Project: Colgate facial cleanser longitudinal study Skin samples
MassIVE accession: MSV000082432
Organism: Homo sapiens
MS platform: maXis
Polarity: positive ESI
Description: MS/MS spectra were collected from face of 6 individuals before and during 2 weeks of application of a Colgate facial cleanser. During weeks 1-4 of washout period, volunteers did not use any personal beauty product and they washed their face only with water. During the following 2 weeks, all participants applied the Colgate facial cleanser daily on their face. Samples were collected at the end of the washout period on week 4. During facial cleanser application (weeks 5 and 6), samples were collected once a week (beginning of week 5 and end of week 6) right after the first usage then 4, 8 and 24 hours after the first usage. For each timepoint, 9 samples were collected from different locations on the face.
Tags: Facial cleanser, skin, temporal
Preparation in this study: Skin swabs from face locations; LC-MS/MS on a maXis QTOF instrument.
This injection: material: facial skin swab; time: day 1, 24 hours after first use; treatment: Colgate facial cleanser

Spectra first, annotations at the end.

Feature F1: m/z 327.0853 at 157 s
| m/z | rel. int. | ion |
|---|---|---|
| 327.085 | 100 | precursor |
| 325.189 | 4 |  |
| 325.157 | 5 |  |
| 309.128 | 5 |  |
| 309.073 | 5 | C18H13O5+ loss of H2O |
| 291.161 | 4 |  |
| 273.189 | 3 |  |
| 205.048 | 10 | C11H9O4+ |
| 190.069 | 3 |  |
| 189.057 | 4 |  |
| 177.053 | 3 |  |
| 176.041 | 4 |  |
| 175.037 | 36 | C10H7O3+ |
| 163.040 | 11 |  |
Feature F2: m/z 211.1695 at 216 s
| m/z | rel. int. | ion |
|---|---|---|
| 211.169 | 100 | precursor |
| 193.158 | 85 | C13H21O+ loss of H2O |
| 175.147 | 43 | C13H19+ loss of 2 H2O |
| 159.118 | 12 | C12H15+ loss of CH8O2 |
| 149.059 | 42 |  |
| 138.103 | 14 |  |
| 137.097 | 12 | C9H13O+ loss of C4H10O |
| 135.117 | 50 | C10H15+ loss of C3H8O2 |
| 133.101 | 12 | C10H13+ loss of C3H10O2 |
| 123.082 | 12 |  |
| 119.086 | 13 |  |
| 109.100 | 60 | C8H13+ |
| 109.066 | 18 |  |
| 95.085 | 14 | C7H11+ |
Feature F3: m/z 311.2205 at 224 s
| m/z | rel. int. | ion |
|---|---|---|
| 311.224 | 73 | precursor |
| 294.215 | 18 |  |
| 293.211 | 100 | C18H29O3+ loss of H2O |
| 276.203 | 15 |  |
| 275.200 | 36 | C18H27O2+ loss of 2 H2O |
| 257.189 | 28 | C18H25O+ loss of 3 H2O |
| 211.168 | 43 | C13H23O2+ |
| 193.157 | 51 | C13H21O+ |
| 189.131 | 23 |  |
| 175.147 | 22 | C13H19+ |
| 165.130 | 20 |  |
| 127.110 | 22 |  |
| 121.104 | 21 |  |
| 99.084 | 18 |  |

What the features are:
F1 (327.0853): The ion is C18H15O6+. (p = 0.92)
F2 (211.1695): The ion is C13H23O2+. (p = 1.00)
F3 (311.2205): The ion is C18H31O4+.
